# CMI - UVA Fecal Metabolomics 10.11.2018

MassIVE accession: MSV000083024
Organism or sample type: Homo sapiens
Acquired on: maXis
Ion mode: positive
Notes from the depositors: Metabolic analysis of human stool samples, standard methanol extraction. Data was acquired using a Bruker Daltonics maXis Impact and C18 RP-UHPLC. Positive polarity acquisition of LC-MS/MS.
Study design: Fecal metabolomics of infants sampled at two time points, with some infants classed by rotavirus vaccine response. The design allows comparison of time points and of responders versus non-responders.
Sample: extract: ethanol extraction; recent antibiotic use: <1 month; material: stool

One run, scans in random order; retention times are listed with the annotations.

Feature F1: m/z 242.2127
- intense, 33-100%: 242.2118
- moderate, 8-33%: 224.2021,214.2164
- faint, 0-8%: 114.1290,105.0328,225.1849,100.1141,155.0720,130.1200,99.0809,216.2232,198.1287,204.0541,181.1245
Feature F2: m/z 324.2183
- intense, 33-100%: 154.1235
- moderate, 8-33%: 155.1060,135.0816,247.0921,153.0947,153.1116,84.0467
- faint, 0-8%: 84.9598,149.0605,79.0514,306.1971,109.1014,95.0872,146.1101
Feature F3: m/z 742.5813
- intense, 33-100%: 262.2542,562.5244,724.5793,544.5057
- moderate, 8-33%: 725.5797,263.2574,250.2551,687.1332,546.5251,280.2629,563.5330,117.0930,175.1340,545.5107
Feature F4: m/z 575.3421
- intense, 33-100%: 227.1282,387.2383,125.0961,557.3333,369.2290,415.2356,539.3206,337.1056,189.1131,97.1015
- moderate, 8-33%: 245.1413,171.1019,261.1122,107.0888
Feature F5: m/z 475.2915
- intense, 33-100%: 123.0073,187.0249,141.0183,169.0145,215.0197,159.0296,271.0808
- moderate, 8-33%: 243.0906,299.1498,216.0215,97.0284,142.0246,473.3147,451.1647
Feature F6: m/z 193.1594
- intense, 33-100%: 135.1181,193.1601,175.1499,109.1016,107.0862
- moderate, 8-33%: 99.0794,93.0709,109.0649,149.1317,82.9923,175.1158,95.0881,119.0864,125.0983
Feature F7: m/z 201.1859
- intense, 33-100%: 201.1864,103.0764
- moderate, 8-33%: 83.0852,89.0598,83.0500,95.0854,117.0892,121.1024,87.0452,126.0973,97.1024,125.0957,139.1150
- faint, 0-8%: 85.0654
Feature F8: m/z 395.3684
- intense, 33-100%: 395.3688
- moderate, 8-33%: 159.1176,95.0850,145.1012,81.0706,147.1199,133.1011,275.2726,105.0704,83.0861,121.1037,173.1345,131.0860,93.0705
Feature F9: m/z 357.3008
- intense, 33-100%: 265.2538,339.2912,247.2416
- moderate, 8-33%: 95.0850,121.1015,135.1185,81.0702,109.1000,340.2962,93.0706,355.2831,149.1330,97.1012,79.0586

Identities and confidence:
F1 (242.2127): The ion is C14H28NO2+. RT = 4.2 min.
Annotated peaks: 242.2118 = precursor; 225.1849 = C14H25O2+ (NH3 lost); 224.2021 = C14H26NO+ (H2O lost); 214.2164 = C13H28NO+ (CO lost); 114.1290 = C7H16N+; 99.0809 = C6H11O+
F2 (324.2183): The ion is C18H30NO4+. RT = 3.7 min.
Annotated peaks: 154.1235 = C9H16NO+; 149.0605 = C9H9O2+; 135.0816 = C9H11O+; 109.1014 = C8H13+
F3 (742.5813): C42H80NO9+; most likely C42H79NO9 as [M+H]+. No structure assigned. Class: Sphingolipids. RT = 8.8 min.
Annotated peaks: 562.5244 = C36H68NO3+; 546.5251 = C36H68NO2+; 262.2542 = C18H32N+; 250.2551 = C17H32N+; 175.1340 = C9H19O3+
F4 (575.3421): C29H51O11+; most likely C29H50O11 as [M+H]+. No structure assigned. Class: Glycerolipids. RT = 4.4 min.
Annotated peaks: 557.3333 = C29H49O10+ (H2O lost); 539.3206 = C29H47O9+ (2 H2O lost); 415.2356 = C21H35O8+; 387.2383 = C20H35O7+; 369.2290 = C20H33O6+; 261.1122 = C15H17O4+; 227.1282 = C12H19O4+; 189.1131 = C9H17O4+; 171.1019 = C9H15O3+; 125.0961 = C8H13O+; 97.1015 = C7H13+
F5 (475.2915): C24H43O9+; most likely C24H42O9 as [M+H]+. No structure assigned. Class: Carboxylic acids and derivatives. RT = 6.4 min.
Annotated peaks: 299.1498 = C15H23O6+; 215.0197 = C8H7O7+; 187.0249 = C7H7O6+; 169.0145 = C7H5O5+; 159.0296 = C6H7O5+; 141.0183 = C6H5O4+; 97.0284 = C5H5O2+
F6 (193.1594): The ion is C13H21O+. RT = 5.0 min.
Annotated peaks: 193.1601 = precursor; 135.1181 = C10H15+ (C3H6O lost); 119.0864 = C9H11+ (C4H10O lost); 109.1016 = C8H13+ (C5H8O lost); 109.0649 = C7H9O+ (C6H12 lost); 107.0862 = C8H11+ (C5H10O lost); 93.0709 = C7H9+
Chance of each structure for C13H20O [M+H]+: Ionone, CC(=O)C=CC1C(C)=CCCC1(C)C: 0.25; beta-ionone, CC(=O)C=CC1=C(C)CCCC1(C)C: 0.16; pseudoionone, CC(=O)C=CC=C(C)CCC=C(C)C: 0.09; none of these: 0.50
F7 (201.1859): The ion is C12H25O2+. Class: Fatty Acyls. RT = 5.6 min.
Annotated peaks: 201.1864 = precursor; 121.1024 = C9H13+ (C3H12O2 lost); 103.0764 = C5H11O2+ (C7H14 lost); 97.1024 = C7H13+; 95.0854 = C7H11+; 87.0452 = C4H7O2+; 85.0654 = C5H9O+; 83.0852 = C6H11+; 83.0500 = C5H7O+
F8 (395.3684): The ion is C29H47+. RT = 8.1 min.
Annotated peaks: 395.3688 = precursor; 159.1176 = C12H15+; 145.1012 = C11H13+; 133.1011 = C10H13+; 131.0860 = C10H11+; 105.0704 = C8H9+; 95.0850 = C7H11+; 93.0705 = C7H9+; 83.0861 = C6H11+; 81.0706 = C6H9+
Chance of each structure: Ikshusterol, CCC(CCC(C)C1CCC2C3C(O)C=C4CC(O)CCC4(C)C3CCC12C)C(C)C as [M+H-2H2O]+: 0.32; Stigmast-4-ene-3,6-diol, CCC(CCC(C)C1CCC2C3CC(O)C4=CC(O)CCC4(C)C3CCC12C)C(C)C as [M+H-2H2O]+: 0.04; CCC(CCC(C)C1CCC2C3C=CC4=CC=CCC4(C)C3CCC12C)C(C)C as [M+H]+: 0.04; none of these: 0.60
F9 (357.3008): C21H41O4+; most likely C21H40O4 as [M+H]+. No structure assigned. Class: Glycerolipids. RT = 6.7 min.
Annotated peaks: 339.2912 = C21H39O3+ (H2O lost); 265.2538 = C18H33O+ (C3H8O3 lost); 149.1330 = C11H17+; 121.1015 = C9H13+; 97.1012 = C7H13+; 95.0850 = C7H11+; 93.0706 = C7H9+; 81.0702 = C6H9+
